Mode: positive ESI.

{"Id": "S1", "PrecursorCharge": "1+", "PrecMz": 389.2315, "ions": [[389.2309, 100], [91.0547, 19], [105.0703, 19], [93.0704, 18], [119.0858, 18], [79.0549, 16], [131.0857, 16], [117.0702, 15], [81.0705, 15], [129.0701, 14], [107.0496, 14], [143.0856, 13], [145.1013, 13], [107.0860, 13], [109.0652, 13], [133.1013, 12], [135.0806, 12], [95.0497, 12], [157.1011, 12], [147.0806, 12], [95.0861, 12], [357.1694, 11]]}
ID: Precursor ion composition C23H33O5+; no structure assigned. RT 585 s.
Assigned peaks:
- 389.2309: precursor
- 157.1011: C12H13+
- 147.0806: C10H11O+
- 145.1013: C11H13+
- 143.0856: C11H11+
- 135.0806: C9H11O+
- 133.1013: C10H13+
- 131.0857: C10H11+
- 129.0701: C10H9+
- 119.0858: C9H11+
- 117.0702: C9H9+
- 109.0652: C7H9O+
- 107.0860: C8H11+
- 107.0496: C7H7O+
- 105.0703: C8H9+
- 95.0861: C7H11+
- 95.0497: C6H7O+
- 93.0704: C7H9+
- 91.0547: C7H7+
- 81.0705: C6H9+
- 79.0549: C6H7+

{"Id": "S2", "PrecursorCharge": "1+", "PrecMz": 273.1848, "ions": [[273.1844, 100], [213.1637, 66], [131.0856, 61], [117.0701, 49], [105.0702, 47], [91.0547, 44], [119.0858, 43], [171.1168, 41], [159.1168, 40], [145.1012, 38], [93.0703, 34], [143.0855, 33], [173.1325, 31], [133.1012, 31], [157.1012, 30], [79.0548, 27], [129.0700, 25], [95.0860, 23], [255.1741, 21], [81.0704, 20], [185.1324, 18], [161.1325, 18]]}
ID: The ion is C18H25O2+. Confidence 1.00. RT 586 s.
Assigned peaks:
- 273.1844: precursor
- 255.1741: C18H23O+ (loss of H2O)
- 213.1637: C16H21+ (loss of C2H4O2)
- 185.1324: C14H17+ (loss of C4H8O2)
- 173.1325: C13H17+ (loss of C5H8O2)
- 171.1168: C13H15+ (loss of C5H10O2)
- 161.1325: C12H17+ (loss of C6H8O2)
- 159.1168: C12H15+ (loss of C6H10O2)
- 157.1012: C12H13+ (loss of C6H12O2)
- 145.1012: C11H13+ (loss of C7H12O2)
- 143.0855: C11H11+ (loss of C7H14O2)
- 133.1012: C10H13+ (loss of C8H12O2)
- 131.0856: C10H11+ (loss of C8H14O2)
- 129.0700: C10H9+ (loss of C8H16O2)
- 119.0858: C9H11+ (loss of C9H14O2)
- 117.0701: C9H9+ (loss of C9H16O2)
- 105.0702: C8H9+ (loss of C10H16O2)
- 95.0860: C7H11+ (loss of C11H14O2)
- 93.0703: C7H9+ (loss of C11H16O2)
- 91.0547: C7H7+ (loss of C11H18O2)
- 81.0704: C6H9+ (loss of C12H16O2)
- 79.0548: C6H7+ (loss of C12H18O2)

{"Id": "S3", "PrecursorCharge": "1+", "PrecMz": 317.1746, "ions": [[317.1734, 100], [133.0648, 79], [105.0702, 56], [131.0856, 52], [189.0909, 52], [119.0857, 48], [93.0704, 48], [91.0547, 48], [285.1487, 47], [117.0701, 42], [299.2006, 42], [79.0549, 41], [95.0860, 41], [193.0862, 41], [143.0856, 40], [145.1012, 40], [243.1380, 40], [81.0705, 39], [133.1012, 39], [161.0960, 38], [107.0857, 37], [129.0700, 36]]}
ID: The ion is C19H25O4+. Confidence 1.00. RT 587 s.
Assigned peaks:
- 317.1734: precursor
- 285.1487: C18H21O3+ (loss of CH4O)
- 243.1380: C16H19O2+ (loss of C3H6O2)
- 193.0862: C11H13O3+ (loss of C8H12O)
- 189.0909: C12H13O2+ (loss of C7H12O2)
- 161.0960: C11H13O+ (loss of C8H12O3)
- 145.1012: C11H13+ (loss of C8H12O4)
- 143.0856: C11H11+ (loss of C8H14O4)
- 133.1012: C10H13+ (loss of C9H12O4)
- 133.0648: C9H9O+ (loss of C10H16O3)
- 131.0856: C10H11+ (loss of C9H14O4)
- 129.0700: C10H9+ (loss of C9H16O4)
- 119.0857: C9H11+ (loss of C10H14O4)
- 117.0701: C9H9+
- 107.0857: C8H11+
- 105.0702: C8H9+
- 95.0860: C7H11+
- 93.0704: C7H9+
- 91.0547: C7H7+
- 81.0705: C6H9+
- 79.0549: C6H7+

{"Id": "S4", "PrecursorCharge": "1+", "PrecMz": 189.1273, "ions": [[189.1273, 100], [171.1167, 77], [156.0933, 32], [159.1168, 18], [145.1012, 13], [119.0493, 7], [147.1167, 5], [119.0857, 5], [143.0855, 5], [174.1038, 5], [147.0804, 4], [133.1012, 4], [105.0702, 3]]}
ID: The ion is C13H17O+. Confidence 1.00. RT 589 s.
Assigned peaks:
- 189.1273: precursor
- 171.1167: C13H15+ (loss of H2O)
- 159.1168: C12H15+ (loss of CH2O)
- 156.0933: C12H12+•
- 147.1167: C11H15+ (loss of C2H2O)
- 147.0804: C10H11O+ (loss of C3H6)
- 145.1012: C11H13+ (loss of C2H4O)
- 143.0855: C11H11+ (loss of C2H6O)
- 133.1012: C10H13+ (loss of C3H4O)
- 119.0857: C9H11+ (loss of C4H6O)
- 119.0493: C8H7O+ (loss of C5H10)
- 105.0702: C8H9+ (loss of C5H8O)

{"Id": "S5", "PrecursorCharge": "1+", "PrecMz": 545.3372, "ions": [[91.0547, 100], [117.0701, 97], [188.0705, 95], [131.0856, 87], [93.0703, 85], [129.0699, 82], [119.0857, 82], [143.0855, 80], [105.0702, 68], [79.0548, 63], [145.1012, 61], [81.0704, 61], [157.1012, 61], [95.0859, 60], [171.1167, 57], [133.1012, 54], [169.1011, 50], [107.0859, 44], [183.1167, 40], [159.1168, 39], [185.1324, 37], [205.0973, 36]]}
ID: Best ion formula, uncertain: C34H45N2O4+. Confidence 0.53. RT 591 s.
Assigned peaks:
- 205.0973: C11H13N2O2+
- 188.0705: C11H10NO2+
- 185.1324: C14H17+
- 183.1167: C14H15+
- 171.1167: C13H15+
- 169.1011: C13H13+
- 159.1168: C12H15+
- 157.1012: C12H13+
- 145.1012: C11H13+
- 143.0855: C11H11+
- 133.1012: C10H13+
- 131.0856: C10H11+
- 129.0699: C10H9+
- 119.0857: C9H11+
- 117.0701: C9H9+
- 107.0859: C8H11+
- 105.0702: C8H9+
- 95.0859: C7H11+
- 93.0703: C7H9+
- 91.0547: C7H7+
- 81.0704: C6H9+
- 79.0548: C6H7+

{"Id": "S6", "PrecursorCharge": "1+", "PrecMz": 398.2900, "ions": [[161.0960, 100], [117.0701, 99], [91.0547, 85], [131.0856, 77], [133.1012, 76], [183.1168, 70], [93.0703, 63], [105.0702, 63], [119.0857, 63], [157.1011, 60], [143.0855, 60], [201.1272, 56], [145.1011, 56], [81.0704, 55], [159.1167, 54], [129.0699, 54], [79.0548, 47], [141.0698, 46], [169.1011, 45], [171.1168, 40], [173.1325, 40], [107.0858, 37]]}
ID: The ion is C22H40NO5+. Confidence 1.00. RT 591 s.
Assigned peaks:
- 201.1272: C14H17O+ (loss of C8H23NO4)
- 183.1168: C14H15+
- 173.1325: C13H17+
- 171.1168: C13H15+
- 169.1011: C13H13+
- 161.0960: C11H13O+
- 159.1167: C12H15+
- 157.1011: C12H13+
- 145.1011: C11H13+
- 143.0855: C11H11+
- 141.0698: C11H9+
- 133.1012: C10H13+
- 131.0856: C10H11+
- 129.0699: C10H9+
- 119.0857: C9H11+
- 117.0701: C9H9+
- 107.0858: C8H11+
- 105.0702: C8H9+
- 93.0703: C7H9+
- 91.0547: C7H7+
- 81.0704: C6H9+
- 79.0548: C6H7+

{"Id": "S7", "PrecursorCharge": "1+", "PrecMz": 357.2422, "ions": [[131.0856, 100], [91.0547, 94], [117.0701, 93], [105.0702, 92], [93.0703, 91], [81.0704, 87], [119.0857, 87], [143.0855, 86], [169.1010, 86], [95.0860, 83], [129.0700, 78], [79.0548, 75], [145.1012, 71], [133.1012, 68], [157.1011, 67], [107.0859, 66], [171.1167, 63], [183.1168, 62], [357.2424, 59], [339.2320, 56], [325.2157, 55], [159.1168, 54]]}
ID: The ion is C23H33O3+. Confidence 1.00. RT 591 s.
Assigned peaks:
- 357.2424: precursor
- 339.2320: C23H31O2+ (loss of H2O)
- 325.2157: C22H29O2+ (loss of CH4O)
- 183.1168: C14H15+ (loss of C9H18O3)
- 171.1167: C13H15+ (loss of C10H18O3)
- 169.1010: C13H13+ (loss of C10H20O3)
- 159.1168: C12H15+ (loss of C11H18O3)
- 157.1011: C12H13+
- 145.1012: C11H13+
- 143.0855: C11H11+
- 133.1012: C10H13+
- 131.0856: C10H11+
- 129.0700: C10H9+
- 119.0857: C9H11+
- 117.0701: C9H9+
- 107.0859: C8H11+
- 105.0702: C8H9+
- 95.0860: C7H11+
- 93.0703: C7H9+
- 91.0547: C7H7+
- 81.0704: C6H9+
- 79.0548: C6H7+

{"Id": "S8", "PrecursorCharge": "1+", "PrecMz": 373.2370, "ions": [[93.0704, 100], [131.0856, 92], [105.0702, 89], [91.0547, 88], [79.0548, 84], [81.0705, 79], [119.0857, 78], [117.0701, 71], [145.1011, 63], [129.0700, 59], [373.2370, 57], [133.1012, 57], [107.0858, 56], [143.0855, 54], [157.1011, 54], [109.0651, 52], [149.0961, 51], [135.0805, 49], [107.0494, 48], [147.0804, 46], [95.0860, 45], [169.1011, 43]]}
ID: [M+H]+ of C23H32O4. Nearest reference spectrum Prorenoate, CC12CCC(=O)C=C1C1CC1C1C2CCC2(C)C1CCC2(O)CCC(=O)O; the fit is partial, so an isomer is as likely. RT 592 s.
Assigned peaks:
- 373.2370: precursor
- 169.1011: C13H13+
- 157.1011: C12H13+
- 149.0961: C10H13O+
- 145.1011: C11H13+
- 143.0855: C11H11+
- 135.0805: C9H11O+
- 133.1012: C10H13+
- 131.0856: C10H11+
- 129.0700: C10H9+
- 119.0857: C9H11+
- 117.0701: C9H9+
- 109.0651: C7H9O+
- 107.0858: C8H11+
- 105.0702: C8H9+
- 95.0860: C7H11+
- 93.0704: C7H9+
- 91.0547: C7H7+
- 81.0705: C6H9+
- 79.0548: C6H7+

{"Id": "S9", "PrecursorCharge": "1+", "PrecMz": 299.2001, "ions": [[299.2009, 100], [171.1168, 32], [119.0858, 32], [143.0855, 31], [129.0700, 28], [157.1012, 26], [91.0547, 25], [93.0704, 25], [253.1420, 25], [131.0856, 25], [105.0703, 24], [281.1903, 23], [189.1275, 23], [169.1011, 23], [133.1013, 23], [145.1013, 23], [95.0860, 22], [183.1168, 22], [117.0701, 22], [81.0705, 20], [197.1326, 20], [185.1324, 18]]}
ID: The ion is C20H27O2+. Confidence 1.00. RT 592 s.
Assigned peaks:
- 299.2009: precursor
- 281.1903: C20H25O+ (loss of H2O)
- 197.1326: C15H17+ (loss of C5H10O2)
- 189.1275: C13H17O+ (loss of C7H10O)
- 185.1324: C14H17+ (loss of C6H10O2)
- 183.1168: C14H15+ (loss of C6H12O2)
- 171.1168: C13H15+ (loss of C7H12O2)
- 169.1011: C13H13+ (loss of C7H14O2)
- 157.1012: C12H13+ (loss of C8H14O2)
- 145.1013: C11H13+ (loss of C9H14O2)
- 143.0855: C11H11+ (loss of C9H16O2)
- 133.1013: C10H13+ (loss of C10H14O2)
- 131.0856: C10H11+ (loss of C10H16O2)
- 129.0700: C10H9+ (loss of C10H18O2)
- 119.0858: C9H11+ (loss of C11H16O2)
- 117.0701: C9H9+ (loss of C11H18O2)
- 105.0703: C8H9+ (loss of C12H18O2)
- 95.0860: C7H11+
- 93.0704: C7H9+
- 91.0547: C7H7+
- 81.0705: C6H9+

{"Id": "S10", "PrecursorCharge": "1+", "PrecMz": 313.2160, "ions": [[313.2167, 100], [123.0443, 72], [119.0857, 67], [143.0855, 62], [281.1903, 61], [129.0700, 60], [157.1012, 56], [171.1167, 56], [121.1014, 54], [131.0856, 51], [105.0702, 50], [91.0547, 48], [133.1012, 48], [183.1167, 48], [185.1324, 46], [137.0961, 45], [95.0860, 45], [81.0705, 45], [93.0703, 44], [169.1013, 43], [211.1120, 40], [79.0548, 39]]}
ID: The ion is C21H29O2+. Confidence 1.00. RT 594 s.
Assigned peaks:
- 313.2167: precursor
- 281.1903: C20H25O+ (loss of CH4O)
- 211.1120: C15H15O+ (loss of C6H14O)
- 185.1324: C14H17+ (loss of C7H12O2)
- 183.1167: C14H15+ (loss of C7H14O2)
- 171.1167: C13H15+ (loss of C8H14O2)
- 169.1013: C13H13+ (loss of C8H16O2)
- 157.1012: C12H13+ (loss of C9H16O2)
- 143.0855: C11H11+ (loss of C10H18O2)
- 137.0961: C9H13O+ (loss of C12H16O)
- 133.1012: C10H13+ (loss of C11H16O2)
- 131.0856: C10H11+ (loss of C11H18O2)
- 129.0700: C10H9+ (loss of C11H20O2)
- 123.0443: C7H7O2+ (loss of C14H22)
- 121.1014: C9H13+ (loss of C12H16O2)
- 119.0857: C9H11+ (loss of C12H18O2)
- 105.0702: C8H9+
- 95.0860: C7H11+
- 93.0703: C7H9+
- 91.0547: C7H7+
- 81.0705: C6H9+
- 79.0548: C6H7+

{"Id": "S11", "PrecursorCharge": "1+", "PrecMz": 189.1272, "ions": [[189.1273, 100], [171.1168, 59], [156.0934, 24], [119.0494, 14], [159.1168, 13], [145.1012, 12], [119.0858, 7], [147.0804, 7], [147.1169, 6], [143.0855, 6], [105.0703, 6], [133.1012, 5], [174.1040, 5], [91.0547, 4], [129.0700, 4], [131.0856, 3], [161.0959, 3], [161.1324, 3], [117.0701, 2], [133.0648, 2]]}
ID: The ion is C13H17O+. Confidence 1.00. RT 595 s.
Assigned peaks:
- 189.1273: precursor
- 171.1168: C13H15+ (loss of H2O)
- 161.1324: C12H17+ (loss of CO)
- 161.0959: C11H13O+ (loss of C2H4)
- 159.1168: C12H15+ (loss of CH2O)
- 156.0934: C12H12+•
- 147.1169: C11H15+ (loss of C2H2O)
- 147.0804: C10H11O+ (loss of C3H6)
- 145.1012: C11H13+ (loss of C2H4O)
- 143.0855: C11H11+ (loss of C2H6O)
- 133.1012: C10H13+ (loss of C3H4O)
- 131.0856: C10H11+ (loss of C3H6O)
- 129.0700: C10H9+ (loss of C3H8O)
- 119.0858: C9H11+ (loss of C4H6O)
- 119.0494: C8H7O+ (loss of C5H10)
- 105.0703: C8H9+ (loss of C5H8O)
- 91.0547: C7H7+ (loss of C6H10O)

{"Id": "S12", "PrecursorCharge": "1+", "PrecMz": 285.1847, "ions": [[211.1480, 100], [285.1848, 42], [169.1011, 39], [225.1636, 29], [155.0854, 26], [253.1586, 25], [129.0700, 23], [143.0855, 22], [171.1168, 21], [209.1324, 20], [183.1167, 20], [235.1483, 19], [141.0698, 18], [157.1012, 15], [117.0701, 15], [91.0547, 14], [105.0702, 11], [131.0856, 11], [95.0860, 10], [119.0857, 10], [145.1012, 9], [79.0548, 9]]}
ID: The ion is C19H25O2+. Confidence 1.00. RT 595 s.
Assigned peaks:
- 285.1848: precursor
- 253.1586: C18H21O+ (loss of CH4O)
- 235.1483: C18H19+ (loss of CH6O2)
- 225.1636: C17H21+ (loss of C2H4O2)
- 211.1480: C16H19+ (loss of C3H6O2)
- 209.1324: C16H17+ (loss of C3H8O2)
- 183.1167: C14H15+ (loss of C5H10O2)
- 171.1168: C13H15+ (loss of C6H10O2)
- 169.1011: C13H13+ (loss of C6H12O2)
- 157.1012: C12H13+ (loss of C7H12O2)
- 155.0854: C12H11+ (loss of C7H14O2)
- 145.1012: C11H13+ (loss of C8H12O2)
- 143.0855: C11H11+ (loss of C8H14O2)
- 141.0698: C11H9+ (loss of C8H16O2)
- 131.0856: C10H11+ (loss of C9H14O2)
- 129.0700: C10H9+ (loss of C9H16O2)
- 119.0857: C9H11+ (loss of C10H14O2)
- 117.0701: C9H9+ (loss of C10H16O2)
- 105.0702: C8H9+ (loss of C11H16O2)
- 95.0860: C7H11+ (loss of C12H14O2)
- 91.0547: C7H7+ (loss of C12H18O2)
- 79.0548: C6H7+

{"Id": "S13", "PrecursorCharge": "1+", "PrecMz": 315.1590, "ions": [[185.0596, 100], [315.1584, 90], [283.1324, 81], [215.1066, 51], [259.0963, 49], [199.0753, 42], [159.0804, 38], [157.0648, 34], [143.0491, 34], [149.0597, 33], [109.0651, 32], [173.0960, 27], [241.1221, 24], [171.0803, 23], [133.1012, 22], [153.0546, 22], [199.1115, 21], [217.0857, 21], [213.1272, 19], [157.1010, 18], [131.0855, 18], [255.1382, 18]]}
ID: The ion is C19H23O4+. Confidence 0.99. RT 597 s.
Assigned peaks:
- 315.1584: precursor
- 283.1324: C18H19O3+ (loss of CH4O)
- 259.0963: C15H15O4+ (loss of C4H8)
- 255.1382: C17H19O2+ (loss of C2H4O2)
- 241.1221: C16H17O2+ (loss of C3H6O2)
- 217.0857: C13H13O3+ (loss of C6H10O)
- 215.1066: C14H15O2+ (loss of C5H8O2)
- 213.1272: C15H17O+ (loss of C4H6O3)
- 199.1115: C14H15O+ (loss of C5H8O3)
- 199.0753: C13H11O2+ (loss of C6H12O2)
- 185.0596: C12H9O2+ (loss of C7H14O2)
- 173.0960: C12H13O+ (loss of C7H10O3)
- 171.0803: C12H11O+ (loss of C7H12O3)
- 159.0804: C11H11O+ (loss of C8H12O3)
- 157.1010: C12H13+ (loss of C7H10O4)
- 157.0648: C11H9O+ (loss of C8H14O3)
- 153.0546: C8H9O3+ (loss of C11H14O)
- 149.0597: C9H9O2+ (loss of C10H14O2)
- 143.0491: C10H7O+ (loss of C9H16O3)
- 133.1012: C10H13+ (loss of C9H10O4)
- 131.0855: C10H11+ (loss of C9H12O4)
- 109.0651: C7H9O+

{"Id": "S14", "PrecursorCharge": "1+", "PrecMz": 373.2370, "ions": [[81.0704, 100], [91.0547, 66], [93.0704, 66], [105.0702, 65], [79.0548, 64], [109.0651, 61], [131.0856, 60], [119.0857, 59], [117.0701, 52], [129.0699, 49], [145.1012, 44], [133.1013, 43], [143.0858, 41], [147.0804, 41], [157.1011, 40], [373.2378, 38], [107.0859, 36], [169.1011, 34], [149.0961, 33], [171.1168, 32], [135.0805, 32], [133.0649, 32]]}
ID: [M+H]+ of C23H32O4. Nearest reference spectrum Prorenoate, CC12CCC(=O)C=C1C1CC1C1C2CCC2(C)C1CCC2(O)CCC(=O)O; the fit is partial, so an isomer is as likely. RT 598 s.
Assigned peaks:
- 373.2378: precursor
- 171.1168: C13H15+
- 169.1011: C13H13+
- 157.1011: C12H13+
- 149.0961: C10H13O+
- 145.1012: C11H13+
- 143.0858: C11H11+
- 135.0805: C9H11O+
- 133.1013: C10H13+
- 133.0649: C9H9O+
- 131.0856: C10H11+
- 129.0699: C10H9+
- 119.0857: C9H11+
- 117.0701: C9H9+
- 109.0651: C7H9O+
- 107.0859: C8H11+
- 105.0702: C8H9+
- 93.0704: C7H9+
- 91.0547: C7H7+
- 81.0704: C6H9+
- 79.0548: C6H7+

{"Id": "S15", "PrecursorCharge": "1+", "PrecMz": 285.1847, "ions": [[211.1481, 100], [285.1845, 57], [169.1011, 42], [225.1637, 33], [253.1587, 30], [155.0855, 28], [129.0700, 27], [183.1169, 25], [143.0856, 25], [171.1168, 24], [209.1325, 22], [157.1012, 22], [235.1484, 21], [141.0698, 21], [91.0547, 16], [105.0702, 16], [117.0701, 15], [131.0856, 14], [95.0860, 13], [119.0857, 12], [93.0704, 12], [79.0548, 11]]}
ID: The ion is C19H25O2+. Confidence 1.00. RT 601 s.
Assigned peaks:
- 285.1845: precursor
- 253.1587: C18H21O+ (loss of CH4O)
- 235.1484: C18H19+ (loss of CH6O2)
- 225.1637: C17H21+ (loss of C2H4O2)
- 211.1481: C16H19+ (loss of C3H6O2)
- 209.1325: C16H17+ (loss of C3H8O2)
- 183.1169: C14H15+ (loss of C5H10O2)
- 171.1168: C13H15+ (loss of C6H10O2)
- 169.1011: C13H13+ (loss of C6H12O2)
- 157.1012: C12H13+ (loss of C7H12O2)
- 155.0855: C12H11+ (loss of C7H14O2)
- 143.0856: C11H11+ (loss of C8H14O2)
- 141.0698: C11H9+ (loss of C8H16O2)
- 131.0856: C10H11+ (loss of C9H14O2)
- 129.0700: C10H9+ (loss of C9H16O2)
- 119.0857: C9H11+ (loss of C10H14O2)
- 117.0701: C9H9+ (loss of C10H16O2)
- 105.0702: C8H9+ (loss of C11H16O2)
- 95.0860: C7H11+ (loss of C12H14O2)
- 93.0704: C7H9+ (loss of C12H16O2)
- 91.0547: C7H7+ (loss of C12H18O2)
- 79.0548: C6H7+

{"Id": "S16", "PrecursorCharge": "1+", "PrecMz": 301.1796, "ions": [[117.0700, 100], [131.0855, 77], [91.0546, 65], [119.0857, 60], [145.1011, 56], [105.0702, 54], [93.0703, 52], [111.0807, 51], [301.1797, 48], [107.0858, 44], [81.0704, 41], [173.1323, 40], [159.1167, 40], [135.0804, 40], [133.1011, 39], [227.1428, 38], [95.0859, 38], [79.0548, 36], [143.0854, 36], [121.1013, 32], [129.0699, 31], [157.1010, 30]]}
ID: The ion is C19H25O3+. Confidence 0.99. RT 603 s.
Assigned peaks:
- 301.1797: precursor
- 227.1428: C16H19O+ (loss of C3H6O2)
- 173.1323: C13H17+ (loss of C6H8O3)
- 159.1167: C12H15+ (loss of C7H10O3)
- 157.1010: C12H13+ (loss of C7H12O3)
- 145.1011: C11H13+ (loss of C8H12O3)
- 143.0854: C11H11+ (loss of C8H14O3)
- 135.0804: C9H11O+ (loss of C10H14O2)
- 133.1011: C10H13+ (loss of C9H12O3)
- 131.0855: C10H11+ (loss of C9H14O3)
- 129.0699: C10H9+ (loss of C9H16O3)
- 121.1013: C9H13+ (loss of C10H12O3)
- 119.0857: C9H11+ (loss of C10H14O3)
- 117.0700: C9H9+ (loss of C10H16O3)
- 111.0807: C7H11O+ (loss of C12H14O2)
- 107.0858: C8H11+ (loss of C11H14O3)
- 105.0702: C8H9+ (loss of C11H16O3)
- 95.0859: C7H11+
- 93.0703: C7H9+
- 91.0546: C7H7+
- 81.0704: C6H9+
- 79.0548: C6H7+

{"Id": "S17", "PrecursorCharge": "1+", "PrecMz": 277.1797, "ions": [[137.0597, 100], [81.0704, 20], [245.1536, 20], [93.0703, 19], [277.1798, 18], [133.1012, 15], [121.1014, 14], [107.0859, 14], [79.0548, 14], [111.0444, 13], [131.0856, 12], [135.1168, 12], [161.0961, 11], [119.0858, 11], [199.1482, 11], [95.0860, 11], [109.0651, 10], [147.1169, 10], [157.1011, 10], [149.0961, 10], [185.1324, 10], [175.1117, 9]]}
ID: The ion is C17H25O3+. Confidence 1.00. RT 603 s.
Assigned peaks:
- 277.1798: precursor
- 245.1536: C16H21O2+ (loss of CH4O)
- 199.1482: C15H19+ (loss of C2H6O3)
- 185.1324: C14H17+ (loss of C3H8O3)
- 175.1117: C12H15O+ (loss of C5H10O2)
- 161.0961: C11H13O+ (loss of C6H12O2)
- 157.1011: C12H13+ (loss of C5H12O3)
- 149.0961: C10H13O+ (loss of C7H12O2)
- 147.1169: C11H15+ (loss of C6H10O3)
- 137.0597: C8H9O2+ (loss of C9H16O)
- 135.1168: C10H15+ (loss of C7H10O3)
- 133.1012: C10H13+ (loss of C7H12O3)
- 131.0856: C10H11+ (loss of C7H14O3)
- 121.1014: C9H13+ (loss of C8H12O3)
- 119.0858: C9H11+ (loss of C8H14O3)
- 111.0444: C6H7O2+ (loss of C11H18O)
- 109.0651: C7H9O+ (loss of C10H16O2)
- 107.0859: C8H11+ (loss of C9H14O3)
- 95.0860: C7H11+ (loss of C10H14O3)
- 93.0703: C7H9+ (loss of C10H16O3)
- 81.0704: C6H9+ (loss of C11H16O3)
- 79.0548: C6H7+ (loss of C11H18O3)

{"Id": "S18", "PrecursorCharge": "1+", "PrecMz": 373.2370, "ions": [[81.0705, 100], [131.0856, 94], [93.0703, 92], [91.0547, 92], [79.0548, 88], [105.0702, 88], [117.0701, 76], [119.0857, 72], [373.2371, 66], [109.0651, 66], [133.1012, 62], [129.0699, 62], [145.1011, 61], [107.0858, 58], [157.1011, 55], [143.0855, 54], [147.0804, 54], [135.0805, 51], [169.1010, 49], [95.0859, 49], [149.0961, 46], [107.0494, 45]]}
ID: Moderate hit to Prorenoate, CC12CCC(=O)C=C1C1CC1C1C2CCC2(C)C1CCC2(O)CCC(=O)O; C23H32O4 as [M+H]+. The formula is firmer than the structure. RT 604 s.
Assigned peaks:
- 373.2371: precursor
- 169.1010: C13H13+
- 157.1011: C12H13+
- 149.0961: C10H13O+
- 145.1011: C11H13+
- 143.0855: C11H11+
- 135.0805: C9H11O+
- 133.1012: C10H13+
- 131.0856: C10H11+
- 129.0699: C10H9+
- 119.0857: C9H11+
- 117.0701: C9H9+
- 109.0651: C7H9O+
- 107.0858: C8H11+
- 105.0702: C8H9+
- 95.0859: C7H11+
- 93.0703: C7H9+
- 91.0547: C7H7+
- 81.0705: C6H9+
- 79.0548: C6H7+

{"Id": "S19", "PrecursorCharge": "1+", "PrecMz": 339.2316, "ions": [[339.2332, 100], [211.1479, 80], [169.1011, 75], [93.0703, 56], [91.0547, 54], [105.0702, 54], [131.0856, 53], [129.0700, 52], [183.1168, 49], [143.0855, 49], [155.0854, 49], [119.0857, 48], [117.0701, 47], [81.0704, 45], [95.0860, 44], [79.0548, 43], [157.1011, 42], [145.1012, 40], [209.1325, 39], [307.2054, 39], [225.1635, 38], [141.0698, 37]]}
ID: The ion is C23H31O2+. Confidence 1.00. RT 604 s.
Assigned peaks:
- 339.2332: precursor
- 307.2054: C22H27O+ (loss of CH4O)
- 225.1635: C17H21+ (loss of C6H10O2)
- 211.1479: C16H19+ (loss of C7H12O2)
- 209.1325: C16H17+ (loss of C7H14O2)
- 183.1168: C14H15+ (loss of C9H16O2)
- 169.1011: C13H13+ (loss of C10H18O2)
- 157.1011: C12H13+ (loss of C11H18O2)
- 155.0854: C12H11+ (loss of C11H20O2)
- 145.1012: C11H13+ (loss of C12H18O2)
- 143.0855: C11H11+ (loss of C12H20O2)
- 141.0698: C11H9+ (loss of C12H22O2)
- 131.0856: C10H11+
- 129.0700: C10H9+
- 119.0857: C9H11+
- 117.0701: C9H9+
- 105.0702: C8H9+
- 95.0860: C7H11+
- 93.0703: C7H9+
- 91.0547: C7H7+
- 81.0704: C6H9+
- 79.0548: C6H7+

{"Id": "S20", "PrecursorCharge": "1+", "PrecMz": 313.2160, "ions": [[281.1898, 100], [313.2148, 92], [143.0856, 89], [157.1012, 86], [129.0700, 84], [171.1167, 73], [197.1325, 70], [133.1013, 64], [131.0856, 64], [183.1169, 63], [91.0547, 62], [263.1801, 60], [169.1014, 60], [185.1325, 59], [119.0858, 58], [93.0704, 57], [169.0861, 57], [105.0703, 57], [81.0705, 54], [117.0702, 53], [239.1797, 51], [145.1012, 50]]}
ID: The ion is C21H29O2+. Confidence 1.00. RT 606 s.
Assigned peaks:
- 313.2148: precursor
- 281.1898: C20H25O+ (loss of CH4O)
- 263.1801: C20H23+ (loss of CH6O2)
- 239.1797: C18H23+ (loss of C3H6O2)
- 197.1325: C15H17+ (loss of C6H12O2)
- 185.1325: C14H17+ (loss of C7H12O2)
- 183.1169: C14H15+ (loss of C7H14O2)
- 171.1167: C13H15+ (loss of C8H14O2)
- 169.1014: C13H13+ (loss of C8H16O2)
- 157.1012: C12H13+ (loss of C9H16O2)
- 145.1012: C11H13+ (loss of C10H16O2)
- 143.0856: C11H11+ (loss of C10H18O2)
- 133.1013: C10H13+ (loss of C11H16O2)
- 131.0856: C10H11+ (loss of C11H18O2)
- 129.0700: C10H9+ (loss of C11H20O2)
- 119.0858: C9H11+ (loss of C12H18O2)
- 117.0702: C9H9+ (loss of C12H20O2)
- 105.0703: C8H9+
- 93.0704: C7H9+
- 91.0547: C7H7+
- 81.0705: C6H9+

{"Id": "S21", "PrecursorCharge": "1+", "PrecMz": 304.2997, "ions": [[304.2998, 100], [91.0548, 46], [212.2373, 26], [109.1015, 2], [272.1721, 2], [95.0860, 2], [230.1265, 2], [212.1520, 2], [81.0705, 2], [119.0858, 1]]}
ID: [M]+ of C21H38N: Benzododecinium, CCCCCCCCCCCC[N+](C)(C)Cc1ccccc1, or an isomer much like it. Confidence 0.92. RT 607 s.
Possible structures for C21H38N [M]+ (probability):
- Benzododecinium, CCCCCCCCCCCC[N+](C)(C)Cc1ccccc1, p=92%
- something else, p=8%
Assigned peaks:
- 304.2998: precursor
- 212.2373: C14H30N+ (loss of C7H8)
- 109.1015: C8H13+ (loss of C13H25N)
- 91.0548: C7H7+

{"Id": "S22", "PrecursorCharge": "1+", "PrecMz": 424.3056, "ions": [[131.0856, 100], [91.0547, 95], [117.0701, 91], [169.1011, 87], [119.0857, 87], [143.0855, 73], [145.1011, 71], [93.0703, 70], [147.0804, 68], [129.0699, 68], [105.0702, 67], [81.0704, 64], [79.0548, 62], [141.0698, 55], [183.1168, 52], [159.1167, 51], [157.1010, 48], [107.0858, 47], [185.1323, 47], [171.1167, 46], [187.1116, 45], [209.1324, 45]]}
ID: Likely formula C24H38O5 ([M+NH4]+, ion C24H42NO5+). Confidence 0.95. RT 608 s.
Assigned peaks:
- 209.1324: C16H17+
- 187.1116: C13H15O+
- 185.1323: C14H17+
- 183.1168: C14H15+
- 171.1167: C13H15+
- 169.1011: C13H13+
- 159.1167: C12H15+
- 157.1010: C12H13+
- 147.0804: C10H11O+
- 145.1011: C11H13+
- 143.0855: C11H11+
- 141.0698: C11H9+
- 131.0856: C10H11+
- 129.0699: C10H9+
- 119.0857: C9H11+
- 117.0701: C9H9+
- 107.0858: C8H11+
- 105.0702: C8H9+
- 93.0703: C7H9+
- 91.0547: C7H7+
- 81.0704: C6H9+
- 79.0548: C6H7+

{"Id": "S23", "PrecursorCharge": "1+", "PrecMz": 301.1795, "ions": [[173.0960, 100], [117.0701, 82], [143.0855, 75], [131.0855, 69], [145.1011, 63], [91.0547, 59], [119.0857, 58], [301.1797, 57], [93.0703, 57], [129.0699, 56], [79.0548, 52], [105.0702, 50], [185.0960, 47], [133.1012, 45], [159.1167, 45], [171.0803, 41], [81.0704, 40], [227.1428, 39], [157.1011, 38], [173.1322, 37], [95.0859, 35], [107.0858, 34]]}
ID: The ion is C19H25O3+. Confidence 1.00. RT 609 s.
Assigned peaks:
- 301.1797: precursor
- 227.1428: C16H19O+ (loss of C3H6O2)
- 185.0960: C13H13O+ (loss of C6H12O2)
- 173.1322: C13H17+ (loss of C6H8O3)
- 173.0960: C12H13O+ (loss of C7H12O2)
- 171.0803: C12H11O+ (loss of C7H14O2)
- 159.1167: C12H15+ (loss of C7H10O3)
- 157.1011: C12H13+ (loss of C7H12O3)
- 145.1011: C11H13+ (loss of C8H12O3)
- 143.0855: C11H11+ (loss of C8H14O3)
- 133.1012: C10H13+ (loss of C9H12O3)
- 131.0855: C10H11+ (loss of C9H14O3)
- 129.0699: C10H9+ (loss of C9H16O3)
- 119.0857: C9H11+ (loss of C10H14O3)
- 117.0701: C9H9+ (loss of C10H16O3)
- 107.0858: C8H11+ (loss of C11H14O3)
- 105.0702: C8H9+ (loss of C11H16O3)
- 95.0859: C7H11+
- 93.0703: C7H9+
- 91.0547: C7H7+
- 81.0704: C6H9+
- 79.0548: C6H7+

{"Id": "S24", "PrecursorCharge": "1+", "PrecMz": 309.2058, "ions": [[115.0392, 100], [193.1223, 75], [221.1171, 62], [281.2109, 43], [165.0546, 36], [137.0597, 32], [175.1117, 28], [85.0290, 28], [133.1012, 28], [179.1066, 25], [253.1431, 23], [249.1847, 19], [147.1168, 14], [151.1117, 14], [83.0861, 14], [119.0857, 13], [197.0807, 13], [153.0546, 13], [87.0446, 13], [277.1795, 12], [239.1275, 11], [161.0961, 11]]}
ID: The ion is C18H29O4+. Confidence 1.00. RT 613 s.
Assigned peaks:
- 281.2109: C17H29O3+ (loss of CO)
- 277.1795: C17H25O3+ (loss of CH4O)
- 253.1431: C14H21O4+ (loss of C4H8)
- 249.1847: C16H25O2+ (loss of C2H4O2)
- 239.1275: C13H19O4+ (loss of C5H10)
- 221.1171: C13H17O3+ (loss of C5H12O)
- 197.0807: C10H13O4+ (loss of C8H16)
- 193.1223: C12H17O2+ (loss of C6H12O2)
- 179.1066: C11H15O2+ (loss of C7H14O2)
- 175.1117: C12H15O+ (loss of C6H14O3)
- 165.0546: C9H9O3+ (loss of C9H20O)
- 161.0961: C11H13O+ (loss of C7H16O3)
- 153.0546: C8H9O3+ (loss of C10H20O)
- 151.1117: C10H15O+ (loss of C8H14O3)
- 147.1168: C11H15+ (loss of C7H14O4)
- 137.0597: C8H9O2+ (loss of C10H20O2)
- 133.1012: C10H13+ (loss of C8H16O4)
- 119.0857: C9H11+ (loss of C9H18O4)
- 115.0392: C5H7O3+ (loss of C13H22O)
- 87.0446: C4H7O2+
- 85.0290: C4H5O2+
- 83.0861: C6H11+

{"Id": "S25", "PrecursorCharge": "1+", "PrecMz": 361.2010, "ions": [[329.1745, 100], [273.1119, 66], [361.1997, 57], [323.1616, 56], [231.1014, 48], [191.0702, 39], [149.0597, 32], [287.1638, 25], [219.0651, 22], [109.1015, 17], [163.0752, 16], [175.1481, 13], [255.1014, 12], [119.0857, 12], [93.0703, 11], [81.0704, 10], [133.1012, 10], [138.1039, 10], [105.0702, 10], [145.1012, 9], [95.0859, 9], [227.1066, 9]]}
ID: The ion is C21H29O5+. Confidence 1.00. RT 613 s.
Assigned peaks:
- 361.1997: precursor
- 329.1745: C20H25O4+ (loss of CH4O)
- 287.1638: C18H23O3+ (loss of C3H6O2)
- 273.1119: C16H17O4+ (loss of C5H12O)
- 231.1014: C14H15O3+ (loss of C7H14O2)
- 227.1066: C15H15O2+ (loss of C6H14O3)
- 219.0651: C12H11O4+ (loss of C9H18O)
- 191.0702: C11H11O3+ (loss of C10H18O2)
- 175.1481: C13H19+ (loss of C8H10O5)
- 163.0752: C10H11O2+ (loss of C11H18O3)
- 149.0597: C9H9O2+
- 145.1012: C11H13+
- 133.1012: C10H13+
- 119.0857: C9H11+
- 109.1015: C8H13+
- 105.0702: C8H9+
- 95.0859: C7H11+
- 93.0703: C7H9+
- 81.0704: C6H9+

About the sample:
Species named by the depositors: Lingulodinium
Mass spectrometer: Q Exactive
Preparation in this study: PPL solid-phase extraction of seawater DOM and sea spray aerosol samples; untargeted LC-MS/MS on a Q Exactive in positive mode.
Method: positive mode
Setting: coastal pier, red tide bloom
Material: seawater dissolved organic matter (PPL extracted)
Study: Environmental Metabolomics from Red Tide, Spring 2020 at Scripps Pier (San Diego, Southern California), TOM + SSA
